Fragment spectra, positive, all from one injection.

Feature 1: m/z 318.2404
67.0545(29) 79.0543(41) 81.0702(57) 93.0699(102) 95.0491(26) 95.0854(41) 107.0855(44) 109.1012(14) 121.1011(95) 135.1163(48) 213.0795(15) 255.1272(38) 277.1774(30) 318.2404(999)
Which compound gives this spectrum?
The ion is C18H33NNaO2+. This ion alone may not settle the call. Elutes at 371 s.
Peaks: m/z 67.0545 C5H7+; m/z 79.0543 C6H7+; m/z 81.0702 C6H9+; m/z 93.0699 C7H9+; m/z 95.0491 C6H7O+; m/z 95.0854 C7H11+; m/z 107.0855 C8H11+; m/z 109.1012 C8H13+; m/z 121.1011 C9H13+; m/z 135.1163 C10H15+; m/z 318.2404 precursor

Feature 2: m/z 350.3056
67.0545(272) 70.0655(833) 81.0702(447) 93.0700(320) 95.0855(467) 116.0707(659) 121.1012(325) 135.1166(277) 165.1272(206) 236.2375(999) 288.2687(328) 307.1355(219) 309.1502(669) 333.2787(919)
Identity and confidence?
C22H40NO2+; most likely C22H39NO2 as [M+H]+. No structure assigned. Elutes at 372 s.
Peaks: m/z 67.0545 C5H7+; m/z 70.0655 C4H8N+; m/z 81.0702 C6H9+; m/z 93.0700 C7H9+; m/z 95.0855 C7H11+; m/z 116.0707 C5H10NO2+; m/z 121.1012 C9H13+; m/z 135.1166 C10H15+; m/z 165.1272 C11H17O+; m/z 236.2375 C16H30N+; m/z 288.2687 C20H34N+ (loss of C2H6O2); m/z 333.2787 C22H37O2+ (loss of NH3)

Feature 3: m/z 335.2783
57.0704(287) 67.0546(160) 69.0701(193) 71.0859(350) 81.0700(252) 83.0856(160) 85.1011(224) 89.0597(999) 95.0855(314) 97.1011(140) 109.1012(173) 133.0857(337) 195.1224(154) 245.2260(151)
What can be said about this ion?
C18H39O5+; most likely C18H38O5 as [M+H]+. No structure assigned. Likely class: Organooxygen compounds. Elutes at 382 s.
Chance of each structure for C18H38O5 [M+H]+: 2-[2-[2-(2-decoxyethoxy)ethoxy]ethoxy]ethanol, CCCCCCCCCCOCCOCCOCCOCCO (41%); something else (59%)
Peaks: m/z 57.0704 C4H9+; m/z 67.0546 C5H7+; m/z 69.0701 C5H9+; m/z 71.0859 C5H11+; m/z 81.0700 C6H9+; m/z 83.0856 C6H11+; m/z 85.1011 C6H13+; m/z 95.0855 C7H11+; m/z 97.1011 C7H13+; m/z 109.1012 C8H13+; m/z 195.1224 C8H19O5+; m/z 245.2260 C18H29+ (loss of H10O5)

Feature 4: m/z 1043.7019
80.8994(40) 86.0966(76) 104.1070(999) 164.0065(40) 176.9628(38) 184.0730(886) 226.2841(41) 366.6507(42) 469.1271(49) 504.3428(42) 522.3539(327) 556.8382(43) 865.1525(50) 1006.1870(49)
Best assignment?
The ion is C52H105N2O14P2+. Likely class: Glycerophospholipids. Elutes at 386 s.
Peaks: m/z 86.0966 C5H12N+; m/z 104.1070 C5H14NO+; m/z 184.0730 C5H15NO4P+; m/z 504.3428 C26H51NO6P+

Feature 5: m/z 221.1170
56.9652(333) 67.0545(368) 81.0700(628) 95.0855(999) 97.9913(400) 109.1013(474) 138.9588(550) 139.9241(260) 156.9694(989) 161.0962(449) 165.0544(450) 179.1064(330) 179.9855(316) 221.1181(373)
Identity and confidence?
The ion is C13H17O3+. Elutes at 387 s.
Peaks: m/z 67.0545 C5H7+; m/z 81.0700 C6H9+; m/z 95.0855 C7H11+; m/z 109.1013 C8H13+; m/z 161.0962 C11H13O+ (loss of C2H4O2); m/z 165.0544 C9H9O3+ (loss of C4H8); m/z 179.1064 C11H15O2+ (loss of C2H2O); m/z 221.1181 precursor

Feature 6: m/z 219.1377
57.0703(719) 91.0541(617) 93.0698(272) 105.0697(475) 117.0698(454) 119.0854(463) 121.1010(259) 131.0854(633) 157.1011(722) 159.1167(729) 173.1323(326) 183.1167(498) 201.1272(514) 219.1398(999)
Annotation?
The ion is C14H19O2+. Elutes at 397 s.
Peaks: m/z 57.0703 C4H9+; m/z 91.0541 C7H7+; m/z 93.0698 C7H9+; m/z 105.0697 C8H9+; m/z 117.0698 C9H9+; m/z 119.0854 C9H11+; m/z 121.1010 C9H13+ (loss of C5H6O2); m/z 131.0854 C10H11+ (loss of C4H8O2); m/z 157.1011 C12H13+ (loss of C2H6O2); m/z 159.1167 C12H15+ (loss of C2H4O2); m/z 173.1323 C13H17+ (loss of CH2O2); m/z 183.1167 C14H15+ (loss of 2 H2O); m/z 201.1272 C14H17O+ (loss of H2O); m/z 219.1398 precursor

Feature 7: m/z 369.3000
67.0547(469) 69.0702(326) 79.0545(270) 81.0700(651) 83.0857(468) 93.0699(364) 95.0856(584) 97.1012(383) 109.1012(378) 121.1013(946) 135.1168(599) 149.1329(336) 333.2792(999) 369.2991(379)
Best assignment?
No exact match. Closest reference: FA 20:3;O2 ([M+H]+ 339.2530), shifted by +30.0470 (+C2H6). Likely C22H40O4, observed as [M+H]+. The link is tentative. Elutes at 400 s.
Peaks: m/z 67.0547 C5H7+; m/z 69.0702 C5H9+; m/z 79.0545 C6H7+; m/z 81.0700 C6H9+; m/z 83.0857 C6H11+; m/z 93.0699 C7H9+; m/z 95.0856 C7H11+; m/z 97.1012 C7H13+; m/z 109.1012 C8H13+; m/z 121.1013 C9H13+; m/z 135.1168 C10H15+; m/z 149.1329 C11H17+; m/z 333.2792 C22H37O2+ (loss of 2 H2O); m/z 369.2991 precursor

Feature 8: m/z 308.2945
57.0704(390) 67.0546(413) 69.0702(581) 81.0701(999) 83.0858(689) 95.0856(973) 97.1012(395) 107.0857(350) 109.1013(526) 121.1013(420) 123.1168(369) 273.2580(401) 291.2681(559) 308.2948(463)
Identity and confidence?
The ion is C20H38NO+. Elutes at 401 s.
Peaks: m/z 57.0704 C4H9+; m/z 67.0546 C5H7+; m/z 69.0702 C5H9+; m/z 81.0701 C6H9+; m/z 83.0858 C6H11+; m/z 95.0856 C7H11+; m/z 97.1012 C7H13+; m/z 107.0857 C8H11+; m/z 109.1013 C8H13+; m/z 121.1013 C9H13+; m/z 123.1168 C9H15+; m/z 273.2580 C20H33+ (loss of H2O + NH3); m/z 291.2681 C20H35O+ (loss of NH3); m/z 308.2948 precursor

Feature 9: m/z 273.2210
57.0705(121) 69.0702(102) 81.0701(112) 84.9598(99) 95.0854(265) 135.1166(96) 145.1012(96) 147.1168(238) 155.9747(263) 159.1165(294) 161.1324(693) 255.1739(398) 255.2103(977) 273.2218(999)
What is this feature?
The ion is C19H29O+. Likely class: Steroids and steroid derivatives. Possibly formed in the source. Elutes at 406 s.
Peaks: m/z 57.0705 C4H9+; m/z 69.0702 C5H9+; m/z 81.0701 C6H9+; m/z 95.0854 C7H11+; m/z 135.1166 C10H15+; m/z 145.1012 C11H13+; m/z 147.1168 C11H15+; m/z 159.1165 C12H15+; m/z 161.1324 C12H17+; m/z 255.2103 C19H27+ (loss of H2O); m/z 273.2218 precursor

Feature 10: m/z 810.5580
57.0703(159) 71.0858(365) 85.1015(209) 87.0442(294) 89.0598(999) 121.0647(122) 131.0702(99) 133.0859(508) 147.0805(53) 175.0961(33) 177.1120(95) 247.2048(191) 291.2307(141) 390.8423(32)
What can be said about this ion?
C41H80NO14+; most likely C41H76O14 as [M+NH4]+. No structure assigned. Likely class: Phenol ethers. Elutes at 407 s.
Chance of each structure for C41H76O14 [M+NH4]+: CCCCCCCCCc1ccc(OCCOCCOCCOCCOCCOCCOCCOCCOCCOCCOCCOCCOCCO)cc1 (46%); CCCCCCC(C)(C)c1ccc(OCCOCCOCCOCCOCCOCCOCCOCCOCCOCCOCCOCCOCCO)cc1 (7%); CCC(C)CCC(CC)c1ccc(OCCOCCOCCOCCOCCOCCOCCOCCOCCOCCOCCOCCOCCO)cc1 (5%); CCCCCC(C)(CC)c1ccc(OCCOCCOCCOCCOCCOCCOCCOCCOCCOCCOCCOCCOCCO)cc1 (4%); something else (38%)
Peaks: m/z 57.0703 C4H9+; m/z 71.0858 C5H11+; m/z 85.1015 C6H13+; m/z 87.0442 C4H7O2+; m/z 89.0598 C4H9O2+; m/z 121.0647 C8H9O+; m/z 131.0702 C6H11O3+; m/z 133.0859 C6H13O3+; m/z 147.0805 C10H11O+; m/z 177.1120 C8H17O4+; m/z 247.2048 C17H27O+; m/z 291.2307 C19H31O2+

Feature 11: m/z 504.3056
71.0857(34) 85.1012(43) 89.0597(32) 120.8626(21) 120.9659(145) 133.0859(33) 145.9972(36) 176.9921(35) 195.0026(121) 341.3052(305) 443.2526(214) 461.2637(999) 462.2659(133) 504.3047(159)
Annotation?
LPE 18:0, C23H48NO7P, [M+Na]+ (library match). Elutes at 410 s.
Peaks: m/z 145.9972 C2H6NNaO3P+; m/z 176.9921 C3H7NaO5P+; m/z 195.0026 C3H9NaO6P+; m/z 341.3052 C21H41O3+; m/z 443.2526 C21H41NaO6P+ (loss of C2H7NO); m/z 461.2637 C21H43NaO7P+ (loss of C2H5N); m/z 504.3047 precursor

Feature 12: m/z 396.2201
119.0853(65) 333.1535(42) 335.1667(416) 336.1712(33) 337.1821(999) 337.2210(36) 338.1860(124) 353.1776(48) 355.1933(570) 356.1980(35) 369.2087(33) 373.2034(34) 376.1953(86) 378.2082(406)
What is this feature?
Formula only (level 4): ion C21H34NO4S+; adduct uncertain. Elutes at 412 s.
Peaks: m/z 119.0853 C9H11+; m/z 335.1667 C19H27O3S+ (loss of C2H7NO); m/z 337.1821 C19H29O3S+ (loss of C2H5NO); m/z 353.1776 C19H29O4S+ (loss of C2H5N); m/z 355.1933 C19H31O4S+ (loss of C2H3N); m/z 378.2082 C21H32NO3S+ (loss of H2O)

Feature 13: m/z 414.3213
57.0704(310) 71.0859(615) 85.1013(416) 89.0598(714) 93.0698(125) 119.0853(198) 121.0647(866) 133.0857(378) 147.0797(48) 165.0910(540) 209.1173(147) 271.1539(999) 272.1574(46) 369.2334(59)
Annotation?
The ion is C23H44NO5+. Elutes at 418 s.
Peaks: m/z 57.0704 C4H9+; m/z 71.0859 C5H11+; m/z 85.1013 C6H13+; m/z 93.0698 C7H9+; m/z 119.0853 C9H11+; m/z 121.0647 C8H9O+; m/z 147.0797 C10H11O+; m/z 165.0910 C10H13O2+; m/z 209.1173 C12H17O3+; m/z 271.1539 C14H23O5+

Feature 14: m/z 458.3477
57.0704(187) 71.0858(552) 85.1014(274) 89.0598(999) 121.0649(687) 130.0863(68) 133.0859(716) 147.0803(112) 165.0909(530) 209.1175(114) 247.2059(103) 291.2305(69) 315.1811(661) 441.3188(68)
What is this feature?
The ion is C25H48NO6+. Likely class: Benzene and substituted derivatives. Elutes at 419 s.
Peaks: m/z 57.0704 C4H9+; m/z 71.0858 C5H11+; m/z 85.1014 C6H13+; m/z 121.0649 C8H9O+; m/z 147.0803 C10H11O+; m/z 165.0909 C10H13O2+; m/z 209.1175 C12H17O3+; m/z 247.2059 C17H27O+; m/z 315.1811 C16H27O6+

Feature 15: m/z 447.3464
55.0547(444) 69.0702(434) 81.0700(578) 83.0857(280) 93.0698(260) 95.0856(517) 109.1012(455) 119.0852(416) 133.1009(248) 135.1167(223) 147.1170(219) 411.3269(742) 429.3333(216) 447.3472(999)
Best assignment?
The ion is C28H47O4+. Elutes at 425 s.
Peaks: m/z 55.0547 C4H7+; m/z 69.0702 C5H9+; m/z 81.0700 C6H9+; m/z 83.0857 C6H11+; m/z 93.0698 C7H9+; m/z 95.0856 C7H11+; m/z 109.1012 C8H13+; m/z 119.0852 C9H11+; m/z 133.1009 C10H13+; m/z 135.1167 C10H15+; m/z 147.1170 C11H15+; m/z 411.3269 C28H43O2+ (loss of 2 H2O); m/z 447.3472 precursor

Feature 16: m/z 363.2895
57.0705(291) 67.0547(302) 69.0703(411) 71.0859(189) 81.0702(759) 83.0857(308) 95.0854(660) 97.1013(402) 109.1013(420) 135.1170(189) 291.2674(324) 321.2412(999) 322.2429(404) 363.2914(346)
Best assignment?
Best ion formula, uncertain: C23H39O3+. This ion alone may not settle the call. Elutes at 426 s.
Peaks: m/z 57.0705 C4H9+; m/z 67.0547 C5H7+; m/z 69.0703 C5H9+; m/z 71.0859 C5H11+; m/z 81.0702 C6H9+; m/z 83.0857 C6H11+; m/z 95.0854 C7H11+; m/z 97.1013 C7H13+; m/z 109.1013 C8H13+; m/z 135.1170 C10H15+; m/z 291.2674 C20H35O+ (loss of C3H4O2); m/z 321.2412 C20H33O3+ (loss of C3H6); m/z 363.2914 precursor

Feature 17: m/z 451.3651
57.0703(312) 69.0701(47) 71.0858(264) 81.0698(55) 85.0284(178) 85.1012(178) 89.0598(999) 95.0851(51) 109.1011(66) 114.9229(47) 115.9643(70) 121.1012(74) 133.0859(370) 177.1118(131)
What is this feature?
C24H51O7+; most likely C24H50O7 as [M+H]+. No structure assigned. Likely class: Organooxygen compounds. Elutes at 430 s.
Chance of each structure for C24H50O7 [M+H]+: Hexaethylene glycol monododecyl ether, CCCCCCCCCCCCOCCOCCOCCOCCOCCOCCO (30%); something else (70%)
Peaks: m/z 57.0703 C4H9+; m/z 69.0701 C5H9+; m/z 71.0858 C5H11+; m/z 81.0698 C6H9+; m/z 85.0284 C4H5O2+; m/z 85.1012 C6H13+; m/z 95.0851 C7H11+; m/z 109.1011 C8H13+; m/z 121.1012 C9H13+

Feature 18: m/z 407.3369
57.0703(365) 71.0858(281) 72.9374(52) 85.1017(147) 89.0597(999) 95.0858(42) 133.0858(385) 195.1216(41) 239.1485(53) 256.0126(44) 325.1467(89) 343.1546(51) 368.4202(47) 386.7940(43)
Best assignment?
Tentative: Laureth-5 (C22H46O6, [M+H]+), CCCCCCCCCCCCOCCOCCOCCOCCOCCO, or a close isomer. The spectrum does not place double bonds or branches. Class: Organic oxygen compounds / Organooxygen compounds. Elutes at 431 s.
Peaks: m/z 57.0703 C4H9+; m/z 71.0858 C5H11+; m/z 85.1017 C6H13+; m/z 239.1485 C10H23O6+

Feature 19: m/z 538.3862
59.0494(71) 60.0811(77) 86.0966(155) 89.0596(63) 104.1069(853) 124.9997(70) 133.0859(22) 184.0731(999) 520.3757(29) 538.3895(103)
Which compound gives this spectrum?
Level 3: LPC 19:0 | C27H56NO7P | [M+H]+. The spectrum gives chain length, not branching or attachment site. Elutes at 434 s.
Peaks: m/z 59.0494 C3H7O+; m/z 60.0811 C3H10N+; m/z 86.0966 C5H12N+; m/z 104.1069 C5H14NO+; m/z 124.9997 C2H6O4P+; m/z 184.0731 C5H15NO4P+; m/z 538.3895 precursor

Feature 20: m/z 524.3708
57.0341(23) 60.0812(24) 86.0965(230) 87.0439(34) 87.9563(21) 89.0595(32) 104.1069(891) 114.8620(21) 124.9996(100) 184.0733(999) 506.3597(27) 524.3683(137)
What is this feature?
Fragments are those of a lysophosphatidylcholine. Mass fits LPC 18:0, C26H54NO7P, as [M+H]+. Elutes at 435 s.
Peaks: m/z 86.0965 C5H12N+; m/z 104.1069 C5H14NO+; m/z 124.9996 C2H6O4P+; m/z 184.0733 C5H15NO4P+; m/z 524.3683 precursor

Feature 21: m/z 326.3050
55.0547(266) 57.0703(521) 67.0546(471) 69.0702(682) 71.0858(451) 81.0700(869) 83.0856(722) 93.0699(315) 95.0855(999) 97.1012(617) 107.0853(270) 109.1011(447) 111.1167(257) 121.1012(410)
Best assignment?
The ion is C20H40NO2+. Elutes at 435 s.
Peaks: m/z 55.0547 C4H7+; m/z 57.0703 C4H9+; m/z 67.0546 C5H7+; m/z 69.0702 C5H9+; m/z 71.0858 C5H11+; m/z 81.0700 C6H9+; m/z 83.0856 C6H11+; m/z 93.0699 C7H9+; m/z 95.0855 C7H11+; m/z 97.1012 C7H13+; m/z 107.0853 C8H11+; m/z 109.1011 C8H13+; m/z 111.1167 C8H15+; m/z 121.1012 C9H13+

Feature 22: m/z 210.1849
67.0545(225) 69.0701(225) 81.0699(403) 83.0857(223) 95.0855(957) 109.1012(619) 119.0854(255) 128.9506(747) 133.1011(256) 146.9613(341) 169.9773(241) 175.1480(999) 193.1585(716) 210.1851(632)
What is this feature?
The ion is C13H24NO+. Elutes at 439 s.
Peaks: m/z 67.0545 C5H7+; m/z 69.0701 C5H9+; m/z 81.0699 C6H9+; m/z 83.0857 C6H11+; m/z 95.0855 C7H11+; m/z 109.1012 C8H13+; m/z 133.1011 C10H13+ (loss of C3H11NO); m/z 175.1480 C13H19+ (loss of H2O + NH3); m/z 193.1585 C13H21O+ (loss of NH3); m/z 210.1851 precursor

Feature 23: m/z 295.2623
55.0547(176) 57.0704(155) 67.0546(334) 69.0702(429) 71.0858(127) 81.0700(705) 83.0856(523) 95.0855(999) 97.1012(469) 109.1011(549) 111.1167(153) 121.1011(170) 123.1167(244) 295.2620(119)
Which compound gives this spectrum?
The ion is C19H35O2+. Likely class: Fatty Acyls. Elutes at 440 s.
Peaks: m/z 55.0547 C4H7+; m/z 57.0704 C4H9+; m/z 67.0546 C5H7+; m/z 69.0702 C5H9+; m/z 71.0858 C5H11+; m/z 81.0700 C6H9+; m/z 83.0856 C6H11+; m/z 95.0855 C7H11+; m/z 97.1012 C7H13+; m/z 109.1011 C8H13+; m/z 111.1167 C8H15+; m/z 121.1011 C9H13+; m/z 123.1167 C9H15+; m/z 295.2620 precursor

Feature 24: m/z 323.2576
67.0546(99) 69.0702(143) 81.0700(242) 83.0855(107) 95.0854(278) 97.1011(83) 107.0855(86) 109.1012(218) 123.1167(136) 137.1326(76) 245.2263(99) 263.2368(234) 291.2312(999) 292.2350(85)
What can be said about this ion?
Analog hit: FA 18:1;O methyl ester | [M+H-H2O]+ | delta +27.9949 | +CO. Ion formula C20H35O3+. Treat the relationship as a lead only. Elutes at 440 s.
Peaks: m/z 67.0546 C5H7+; m/z 69.0702 C5H9+; m/z 81.0700 C6H9+; m/z 83.0855 C6H11+; m/z 95.0854 C7H11+; m/z 97.1011 C7H13+; m/z 107.0855 C8H11+; m/z 109.1012 C8H13+; m/z 123.1167 C9H15+; m/z 137.1326 C10H17+; m/z 245.2263 C18H29+ (loss of C2H6O3); m/z 263.2368 C18H31O+ (loss of C2H4O2); m/z 291.2312 C19H31O2+ (loss of CH4O)

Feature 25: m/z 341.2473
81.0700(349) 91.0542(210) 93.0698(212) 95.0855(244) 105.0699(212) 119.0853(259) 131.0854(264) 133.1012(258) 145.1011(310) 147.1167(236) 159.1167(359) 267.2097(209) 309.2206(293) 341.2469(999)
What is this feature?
The ion is C23H33O2+. Elutes at 445 s.
Peaks: m/z 81.0700 C6H9+; m/z 91.0542 C7H7+; m/z 93.0698 C7H9+; m/z 95.0855 C7H11+; m/z 105.0699 C8H9+; m/z 119.0853 C9H11+; m/z 131.0854 C10H11+; m/z 133.1012 C10H13+; m/z 145.1011 C11H13+; m/z 147.1167 C11H15+; m/z 159.1167 C12H15+; m/z 267.2097 C20H27+ (loss of C3H6O2); m/z 309.2206 C22H29O+ (loss of CH4O); m/z 341.2469 precursor

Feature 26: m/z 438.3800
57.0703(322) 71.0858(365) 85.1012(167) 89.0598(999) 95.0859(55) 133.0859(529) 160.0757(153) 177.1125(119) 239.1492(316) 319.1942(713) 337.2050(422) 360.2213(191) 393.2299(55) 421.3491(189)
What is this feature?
C23H52NO6+; most likely C23H48O6 as [M+NH4]+. No structure assigned. Elutes at 446 s.
Chance of each structure for C23H48O6 [M+NH4]+: 2-[2-[2-[2-(2-tridecoxyethoxy)ethoxy]ethoxy]ethoxy]ethanol, CCCCCCCCCCCCCOCCOCCOCCOCCOCCO (14%); CCCCCCCCCCCC(C)OCCOCCOCCOCCOCCO (in silico) (9%); CCCCCCCC(CCCCC)OCCOCCOCCOCCOCCO (3%); something else (74%)
Peaks: m/z 57.0703 C4H9+; m/z 71.0858 C5H11+; m/z 85.1012 C6H13+; m/z 95.0859 C7H11+; m/z 239.1492 C10H23O6+

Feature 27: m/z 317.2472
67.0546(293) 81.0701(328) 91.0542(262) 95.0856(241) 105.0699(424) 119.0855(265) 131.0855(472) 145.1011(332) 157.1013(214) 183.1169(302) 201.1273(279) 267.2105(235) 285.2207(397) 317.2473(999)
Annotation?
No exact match. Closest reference: FA 20:4;O ([M+H-H2O]+ 303.2319), shifted by +14.0157 (+CH2). Ion formula C21H33O2+. Reads as one more CH2 (methylated form or homolog). The link is tentative. Elutes at 448 s.
Peaks: m/z 67.0546 C5H7+; m/z 81.0701 C6H9+; m/z 91.0542 C7H7+; m/z 95.0856 C7H11+; m/z 105.0699 C8H9+; m/z 119.0855 C9H11+; m/z 131.0855 C10H11+; m/z 145.1011 C11H13+; m/z 157.1013 C12H13+; m/z 201.1273 C14H17O+; m/z 267.2105 C20H27+ (loss of CH6O2); m/z 285.2207 C20H29O+ (loss of CH4O); m/z 317.2473 precursor

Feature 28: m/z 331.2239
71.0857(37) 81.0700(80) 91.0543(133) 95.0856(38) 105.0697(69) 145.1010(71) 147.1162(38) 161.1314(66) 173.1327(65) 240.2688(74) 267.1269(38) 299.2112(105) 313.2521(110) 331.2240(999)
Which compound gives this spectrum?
The ion is C19H32NaO3+. This ion alone may not settle the call. Elutes at 450 s.
Peaks: m/z 71.0857 C5H11+; m/z 81.0700 C6H9+; m/z 91.0543 C7H7+; m/z 95.0856 C7H11+; m/z 105.0697 C8H9+; m/z 145.1010 C11H13+; m/z 147.1162 C11H15+; m/z 173.1327 C13H17+; m/z 331.2240 precursor

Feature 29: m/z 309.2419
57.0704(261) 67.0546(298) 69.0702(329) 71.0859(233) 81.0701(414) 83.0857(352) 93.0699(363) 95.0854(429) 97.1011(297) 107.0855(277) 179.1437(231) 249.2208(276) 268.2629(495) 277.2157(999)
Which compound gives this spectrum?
The ion is C19H33O3+. Likely class: Fatty Acyls. Elutes at 450 s.
Peaks: m/z 57.0704 C4H9+; m/z 67.0546 C5H7+; m/z 69.0702 C5H9+; m/z 71.0859 C5H11+; m/z 81.0701 C6H9+; m/z 83.0857 C6H11+; m/z 93.0699 C7H9+; m/z 95.0854 C7H11+; m/z 97.1011 C7H13+; m/z 107.0855 C8H11+; m/z 179.1437 C12H19O+; m/z 249.2208 C17H29O+ (loss of C2H4O2); m/z 277.2157 C18H29O2+ (loss of CH4O)

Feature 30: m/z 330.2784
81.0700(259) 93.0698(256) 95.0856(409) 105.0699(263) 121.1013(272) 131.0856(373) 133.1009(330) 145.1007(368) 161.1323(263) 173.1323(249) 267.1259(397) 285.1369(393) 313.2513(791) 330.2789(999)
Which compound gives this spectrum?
The ion is C22H36NO+. Elutes at 451 s.
Peaks: m/z 81.0700 C6H9+; m/z 93.0698 C7H9+; m/z 95.0856 C7H11+; m/z 105.0699 C8H9+; m/z 121.1013 C9H13+; m/z 131.0856 C10H11+; m/z 133.1009 C10H13+; m/z 145.1007 C11H13+; m/z 161.1323 C12H17+; m/z 173.1323 C13H17+; m/z 313.2513 C22H33O+ (loss of NH3); m/z 330.2789 precursor

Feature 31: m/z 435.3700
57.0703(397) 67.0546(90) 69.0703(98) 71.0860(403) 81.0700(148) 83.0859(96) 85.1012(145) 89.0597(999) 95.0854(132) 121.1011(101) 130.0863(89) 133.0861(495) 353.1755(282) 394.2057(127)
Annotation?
C24H51O6+; most likely C24H50O6 as [M+H]+. No structure assigned. Elutes at 453 s.
Chance of each structure for C24H50O6 [M+H]+: CCCCCCCCCCCCCCOCCOCCOCCOCCOCCO (49%); something else (51%)
Peaks: m/z 57.0703 C4H9+; m/z 67.0546 C5H7+; m/z 69.0703 C5H9+; m/z 71.0860 C5H11+; m/z 81.0700 C6H9+; m/z 83.0859 C6H11+; m/z 85.1012 C6H13+; m/z 95.0854 C7H11+; m/z 121.1011 C9H13+

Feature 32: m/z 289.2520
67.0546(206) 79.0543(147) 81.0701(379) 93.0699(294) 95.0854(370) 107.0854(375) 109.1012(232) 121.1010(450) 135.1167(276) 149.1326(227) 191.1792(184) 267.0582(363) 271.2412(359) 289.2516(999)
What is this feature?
The ion is C20H33O+. Elutes at 454 s.
Peaks: m/z 67.0546 C5H7+; m/z 79.0543 C6H7+; m/z 81.0701 C6H9+; m/z 93.0699 C7H9+; m/z 95.0854 C7H11+; m/z 107.0854 C8H11+; m/z 109.1012 C8H13+; m/z 121.1010 C9H13+; m/z 135.1167 C10H15+; m/z 149.1326 C11H17+; m/z 191.1792 C14H23+ (loss of C6H10O); m/z 271.2412 C20H31+ (loss of H2O); m/z 289.2516 precursor

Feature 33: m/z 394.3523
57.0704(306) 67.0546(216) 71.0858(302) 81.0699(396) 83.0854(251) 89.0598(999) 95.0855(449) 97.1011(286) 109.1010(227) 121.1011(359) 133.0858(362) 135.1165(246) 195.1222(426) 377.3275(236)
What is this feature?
C21H48NO5+; most likely C21H44O5 as [M+NH4]+. No structure assigned. Likely class: Organooxygen compounds. Elutes at 456 s.
Chance of each structure for C21H44O5 [M+NH4]+: 2-[2-[2-(2-tridecoxyethoxy)ethoxy]ethoxy]ethanol, CCCCCCCCCCCCCOCCOCCOCCOCCO (13%); something else (87%)
Peaks: m/z 57.0704 C4H9+; m/z 67.0546 C5H7+; m/z 71.0858 C5H11+; m/z 81.0699 C6H9+; m/z 83.0854 C6H11+; m/z 95.0855 C7H11+; m/z 97.1011 C7H13+; m/z 109.1010 C8H13+; m/z 121.1011 C9H13+; m/z 135.1165 C10H15+; m/z 195.1222 C8H19O5+; m/z 377.3275 C21H45O5+ (loss of NH3)

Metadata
Species: Mus musculus
Acquired on: Q Exactive
Material: serum
Method: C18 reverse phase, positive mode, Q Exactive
Health: healthy
Strain: C57BL/6N
Extract: methanol-water (4:1)
Treatment: control (no sleep deprivation)
Title: ONR Primary - plasma
MassIVE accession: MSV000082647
